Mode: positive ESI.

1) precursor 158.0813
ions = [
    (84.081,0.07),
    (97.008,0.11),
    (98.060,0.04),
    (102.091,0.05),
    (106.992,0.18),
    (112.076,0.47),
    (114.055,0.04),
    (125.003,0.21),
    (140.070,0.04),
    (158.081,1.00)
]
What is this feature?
C7H12NO3+; most likely C7H11NO3 as [M+H]+. No structure assigned. Confidence 0.90. RT 1.6 min.
Assigned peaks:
  84.081: C5H10N+ (loss of C2H2O3)
  98.060: C5H8NO+ (loss of C2H4O2)
  102.091: C5H12NO+ (loss of C2O2)
  112.076: C6H10NO+ (loss of CH2O2)
  114.055: C5H8NO2+ (loss of C2H4O)
  140.070: C7H10NO2+ (loss of H2O)
  158.081: C7H12NO3+ (precursor)
Structure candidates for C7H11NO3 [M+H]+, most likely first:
  0.33 N-acetylproline, CC(=O)N1CCCC1C(=O)O
  0.67 none of these

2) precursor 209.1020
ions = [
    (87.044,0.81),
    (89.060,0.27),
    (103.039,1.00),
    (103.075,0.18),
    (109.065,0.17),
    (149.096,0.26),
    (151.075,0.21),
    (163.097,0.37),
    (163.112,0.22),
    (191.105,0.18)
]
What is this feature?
Composition C8H17O6+; not identified further. Confidence 0.99. RT 1.9 min.
Assigned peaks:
  87.044: C4H7O2+
  89.060: C4H9O2+
  103.039: C4H7O3+
  103.075: C5H11O2+
  109.065: C7H9O+
  163.097: C7H15O4+ (loss of CH2O2)

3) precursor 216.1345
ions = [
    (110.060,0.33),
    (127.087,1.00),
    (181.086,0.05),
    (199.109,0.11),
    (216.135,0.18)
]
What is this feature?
C9H18N3O3+; most likely C9H17N3O3 as [M+H]+. No structure assigned. Confidence 0.86. RT 5.5 min.
Assigned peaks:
  110.060: C6H8NO+
  127.087: C6H11N2O+ (loss of C3H7NO2)
  216.135: C9H18N3O3+ (precursor)

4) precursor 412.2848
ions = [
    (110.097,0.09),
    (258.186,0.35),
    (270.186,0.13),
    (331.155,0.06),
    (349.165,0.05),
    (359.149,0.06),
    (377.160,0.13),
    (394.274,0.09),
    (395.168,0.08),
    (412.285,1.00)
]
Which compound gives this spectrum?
Composition C26H38NO3+; not identified further. Confidence 0.97. RT 6.6 min.
Assigned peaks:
  110.097: C7H12N+
  258.186: C17H24NO+
  270.186: C18H24NO+
  394.274: C26H36NO2+ (loss of H2O)
  412.285: C26H38NO3+ (precursor)

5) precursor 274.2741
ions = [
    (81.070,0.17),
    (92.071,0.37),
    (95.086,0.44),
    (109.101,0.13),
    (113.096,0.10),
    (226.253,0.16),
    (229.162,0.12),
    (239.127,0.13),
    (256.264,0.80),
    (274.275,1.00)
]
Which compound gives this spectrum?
Composition C16H36NO2+; not identified further. Confidence 0.98. RT 9.3 min.
Assigned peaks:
  81.070: C6H9+
  95.086: C7H11+
  109.101: C8H13+
  113.096: C7H13O+
  226.253: C15H32N+ (loss of CH4O2)
  256.264: C16H34NO+ (loss of H2O)
  274.275: C16H36NO2+ (precursor)

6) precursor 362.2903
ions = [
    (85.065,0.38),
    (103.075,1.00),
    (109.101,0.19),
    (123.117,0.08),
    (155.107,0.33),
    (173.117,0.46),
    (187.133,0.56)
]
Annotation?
Composition C19H40NO5+; not identified further. Confidence 0.99. RT 10.9 min.
Assigned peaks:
  85.065: C5H9O+
  103.075: C5H11O2+
  109.101: C8H13+
  123.117: C9H15+
  155.107: C9H15O2+
  173.117: C9H17O3+
  187.133: C10H19O3+

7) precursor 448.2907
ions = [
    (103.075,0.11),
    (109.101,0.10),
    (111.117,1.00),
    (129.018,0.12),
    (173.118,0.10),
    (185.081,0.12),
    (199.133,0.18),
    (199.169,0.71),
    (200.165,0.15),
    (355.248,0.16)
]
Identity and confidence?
C22H42NO8+; most likely C22H38O8 as [M+NH4]+. No structure assigned. Confidence 0.93. RT 10.9 min.
Assigned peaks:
  103.075: C5H11O2+
  109.101: C8H13+
  111.117: C8H15+
  129.018: C5H5O4+
  173.118: C9H17O3+
  185.081: C9H13O4+
  199.133: C11H19O3+
  199.169: C12H23O2+
  200.165: C11H22NO2+
  355.248: C20H35O5+ (loss of C2H7NO3)

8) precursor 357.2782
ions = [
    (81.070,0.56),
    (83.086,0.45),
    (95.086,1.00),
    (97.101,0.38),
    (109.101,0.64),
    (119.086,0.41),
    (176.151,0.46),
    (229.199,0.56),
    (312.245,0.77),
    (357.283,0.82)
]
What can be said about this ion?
Composition C24H37O2+; not identified further. Confidence 0.99. RT 11.0 min.
Assigned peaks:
  81.070: C6H9+
  83.086: C6H11+
  95.086: C7H11+
  97.101: C7H13+
  109.101: C8H13+
  119.086: C9H11+
  312.245: C22H32O+•
  357.283: C24H37O2+ (precursor)

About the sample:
Source given for the study: environmental samples
Mass spectrometer: Q Exactive
Study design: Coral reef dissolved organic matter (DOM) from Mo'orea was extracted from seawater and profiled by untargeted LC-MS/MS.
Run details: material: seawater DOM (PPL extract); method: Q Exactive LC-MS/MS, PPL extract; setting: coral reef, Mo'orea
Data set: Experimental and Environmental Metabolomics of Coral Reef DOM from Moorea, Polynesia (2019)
